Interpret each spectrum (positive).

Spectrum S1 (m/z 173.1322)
strong (>30%): 173.1327 [C13H17+ (precursor)]
medium (5-30%): 131.0857 [C10H11+ (C3H6 lost)] 145.1013 [C11H13+ (C2H4 lost)] 158.1092 [C12H14+•] 117.0702 [C9H9+ (C4H8 lost)]
weak (<5%): 119.0854 [C9H11+ (C4H6 lost)] 105.0704 [C8H9+ (C5H8 lost)] 93.0703 [C7H9+ (C6H8 lost)] 143.0860 [C11H11+ (C2H6 lost)] 91.0549 [C7H7+ (C6H10 lost)] 150.0145 81.0705 [C6H9+ (C7H8 lost)] 144.0935 122.0194 67.0550 [C5H7+ (C8H10 lost)] 79.0549 [C6H7+ (C7H10 lost)] 171.1174 132.0891 128.0046 115.0546 133.1016 55.0551
Assignment: Ion formula C13H17+; adduct and structure open. May be an in-source fragment. RT 273 s.

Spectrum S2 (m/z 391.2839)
strong (>30%): 355.2632 [C24H35O2+ (2 H2O lost)] 159.1170 [C12H15+]
medium (5-30%): 161.1326 [C12H17+] 337.2521 [C24H33O+ (3 H2O lost)] 373.2738 [C24H37O3+ (H2O lost)] 147.1169 [C11H15+] 81.0705 [C6H9+] 145.1013 [C11H13+] 173.1327 [C13H17+] 95.0861 [C7H11+] 135.1170 [C10H15+] 356.2664 105.0703 [C8H9+] 133.1013 [C10H13+] 109.1016 [C8H13+] 213.1639 [C16H21+ (C8H18O4 lost)] 199.1483 [C15H19+ (C9H20O4 lost)] 121.1015 [C9H13+] 319.2422 [C24H31+ (H8O4 lost)] 107.0859 [C8H11+] 149.1325 [C11H17+] 119.0857 [C9H11+] 93.0704 [C7H9+] 131.0856 [C10H11+] 175.1483 [C13H19+] 185.1326 [C14H17+] 177.1277 [C12H17O+] 193.1224 [C12H17O2+ (C12H22O2 lost)]
Assignment: Likely formula C24H38O4 ([M+H]+, ion C24H39O4+). Likely class: Steroids and steroid derivatives. RT 271 s.
Candidates, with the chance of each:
- CC(CCC(=O)O)C1CCC2C3CC(=O)C4CC(O)CCC4(C)C3CCC12C as [M+H]+: 0.16
- 3beta,7beta-Dihydroxychol-5-en-24-oic Acid, CC(CCC(=O)O)C1CCC2C3C(O)C=C4CC(O)CCC4(C)C3CCC12C as [M+H]+: 0.06
- Muricholic acid, CC(CCC(=O)O)C1CCC2C3C(O)C(O)C4CC(O)CCC4(C)C3CCC12C as [M+H-H2O]+: 0.04
- 12alpha-hydroxy-3-oxo-5beta-cholan-24-oate, CC(CCC(=O)O)C1CCC2C3CCC4CC(=O)CCC4(C)C3CC(O)C12C as [M+H]+: 0.04
- something else: 0.70

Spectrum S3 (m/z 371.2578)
strong (>30%): 371.2582 [C24H35O3+ (precursor)] 353.2475 [C24H33O2+ (H2O lost)]
medium (5-30%): 159.1169 [C12H15+] 335.2369 [C24H31O+ (2 H2O lost)] 145.1012 [C11H13+] 95.0860 [C7H11+] 157.1012 [C12H13+] 107.0859 [C8H11+] 271.2052 [C19H27O+ (C5H8O2 lost)] 255.2108 [C19H27+ (C5H8O3 lost)] 81.0705 [C6H9+] 147.1169 [C11H15+] 354.2498 211.1482 [C16H19+ (C8H16O3 lost)] 133.1012 [C10H13+] 197.1327 [C15H17+ (C9H18O3 lost)] 253.1951 [C19H25+ (C5H10O3 lost)] 173.1324 [C13H17+ (C11H18O3 lost)] 105.0703 [C8H9+] 101.0603 [C5H9O2+] 171.1169 [C13H15+] 185.1326 [C14H17+ (C10H18O3 lost)] 121.1014 [C9H13+] 119.0859 [C9H11+] 199.1484 [C15H19+ (C9H16O3 lost)] 131.0858 [C10H11+] 143.0859 [C11H11+] 175.1124 [C12H15O+ (C12H20O2 lost)]
Assignment: Ion formula C24H35O3+; adduct and structure open. Likely class: Steroids and steroid derivatives. RT 272 s.

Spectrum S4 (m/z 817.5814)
strong (>30%): 355.2633 [C24H35O2+] 373.2740 [C24H37O3+]
medium (5-30%): 159.1170 [C12H15+] 337.2526 [C24H33O+] 161.1327 [C12H17+] 356.2670 147.1169 [C11H15+] 173.1325 [C13H17+] 81.0705 [C6H9+] 199.1479 [C15H19+] 319.2420 [C24H31+] 135.1169 [C10H15+] 145.1011 [C11H13+] 213.1637 [C16H21+] 133.1013 [C10H13+] 374.2782
weak (<5%): 95.0861 [C7H11+] 149.1326 [C11H17+] 193.1225 [C12H17O2+] 313.2167 [C21H29O2+] 175.1481 [C13H19+] 109.1016 [C8H13+] 121.1014 [C9H13+] 207.1378 [C13H19O2+] 105.0703 [C8H9+] 227.1798 [C17H23+] 195.1379 119.0858
Assignment: Ion formula C48H81O10+; adduct and structure open. Likely class: Steroids and steroid derivatives. RT 271 s.
Candidates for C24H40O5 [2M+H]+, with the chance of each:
- Muricholic acid, CC(CCC(=O)O)C1CCC2C3C(O)C(O)C4CC(O)CCC4(C)C3CCC12C: 0.30
- something else: 0.70

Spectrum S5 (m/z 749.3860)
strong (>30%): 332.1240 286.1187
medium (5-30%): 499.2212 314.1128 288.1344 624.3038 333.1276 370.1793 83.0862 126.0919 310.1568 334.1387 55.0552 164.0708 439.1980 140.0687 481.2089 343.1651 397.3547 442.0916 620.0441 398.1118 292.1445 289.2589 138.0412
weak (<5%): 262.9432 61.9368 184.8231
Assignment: Not annotated. RT 269 s.

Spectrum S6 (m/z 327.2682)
strong (>30%): 327.2676 [C23H35O+ (precursor)] 309.2576 [C23H33+ (H2O lost)]
medium (5-30%): 202.0840 147.1168 [C11H15+ (C12H20O lost)] 135.1169 [C10H15+ (C13H20O lost)] 213.1638 [C16H21+ (C7H14O lost)] 149.1327 [C11H17+ (C12H18O lost)] 159.1166 [C12H15+ (C11H20O lost)] 161.1328 [C12H17+ (C11H18O lost)] 199.1485 [C15H19+ (C8H16O lost)] 81.0706 [C6H9+] 95.0862 [C7H11+] 253.1954 [C19H25+ (C4H10O lost)] 133.1012 [C10H13+ (C13H22O lost)] 109.1016 [C8H13+] 107.0859 [C8H11+] 185.1329 [C14H17+ (C9H18O lost)] 121.1014 [C9H13+] 93.0704 [C7H9+] 119.0858 [C9H11+] 310.2614 187.1480 [C14H19+ (C9H16O lost)] 131.0860 [C10H11+ (C13H24O lost)] 175.1483 [C13H19+ (C10H16O lost)] 173.1321 [C13H17+ (C10H18O lost)] 105.0701 [C8H9+] 145.1010 [C11H13+ (C12H22O lost)] 229.1952 [C17H25+ (C6H10O lost)]
Assignment: Ion formula C23H35O+; adduct and structure open. Likely class: Steroids and steroid derivatives. RT 270 s.
Candidates, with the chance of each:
- CC(=O)C(C)C1CCC2C3CC=C4CC(O)CCC4(C)C3CCC12C as [M+H-H2O]+: 0.08
- C#CC(C)C1CCC2C3CC=C4CC(O)CCC4(C)C3CCC12C as [M+H]+: 0.07
- something else: 0.85

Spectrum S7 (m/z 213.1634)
strong (>30%): 213.1636 [C16H21+ (precursor)]
medium (5-30%): 157.1014 [C12H13+ (C4H8 lost)] 117.0705 [C9H9+ (C7H12 lost)] 171.1167 [C13H15+ (C3H6 lost)] 145.1011 [C11H13+ (C5H8 lost)] 143.0858 [C11H11+ (C5H10 lost)] 105.0706 [C8H9+ (C8H12 lost)] 131.0856 [C10H11+ (C6H10 lost)] 95.0858 [C7H11+ (C9H10 lost)] 119.0862 [C9H11+ (C7H10 lost)] 185.1327 [C14H17+ (C2H4 lost)] 195.1174 88.0763 69.0706 [C5H9+ (C11H12 lost)]
weak (<5%): 104.9334 107.0859 [C8H11+ (C8H10 lost)] 95.9533 51.9687
Assignment: Ion formula C16H21+; adduct and structure open. May be an in-source fragment. RT 274 s.

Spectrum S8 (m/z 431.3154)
strong (>30%): 413.3065 [C27H41O3+ (H2O lost)]
medium (5-30%): 107.0859 [C8H11+] 159.1170 [C12H15+] 95.0862 [C7H11+] 133.1013 [C10H13+] 145.1013 [C11H13+] 147.1169 [C11H15+] 161.1328 [C12H17+] 199.1484 [C15H19+] 105.0705 [C8H9+] 109.1015 [C8H13+] 121.1010 [C9H13+] 414.3051 119.0857 [C9H11+] 81.0704 [C6H9+] 157.1010 [C12H13+] 213.1635 [C16H21+] 113.0964 [C7H13O+] 367.2996 [C26H39O+ (CH2O2 + H2O lost)] 319.2256 173.1321 [C13H17+] 255.2101 [C19H27+ (C8H16O4 lost)] 395.2968 385.3119 101.0599 [C5H9O2+] 93.0702 [C7H9+] 135.1167 [C10H15+] 171.1166 [C13H15+]
Assignment: Ion formula C27H43O4+; adduct and structure open. Likely class: Steroids and steroid derivatives. RT 269 s.

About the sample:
Organism or sample type: Rattus norvegicus
Mass spectrometer: Q Exactive
Preparation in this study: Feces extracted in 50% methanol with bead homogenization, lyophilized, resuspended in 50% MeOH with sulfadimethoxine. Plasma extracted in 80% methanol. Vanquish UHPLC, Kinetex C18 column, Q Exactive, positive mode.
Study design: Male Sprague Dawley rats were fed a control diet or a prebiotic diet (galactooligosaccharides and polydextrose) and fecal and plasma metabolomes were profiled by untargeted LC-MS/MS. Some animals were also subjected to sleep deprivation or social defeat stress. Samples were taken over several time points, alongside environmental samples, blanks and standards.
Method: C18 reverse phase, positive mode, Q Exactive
Treatment: control diet
Material: feces
Sleep: sleep deprivation
Extract: methanol-water methanol-water (1:1)
Time: time point 4
Latitude and longitude as deposited: 42.06 N, 87.67 W
Strain: Sprague Dawley
Data set: ONR Primary - Stool and Plasma
MassIVE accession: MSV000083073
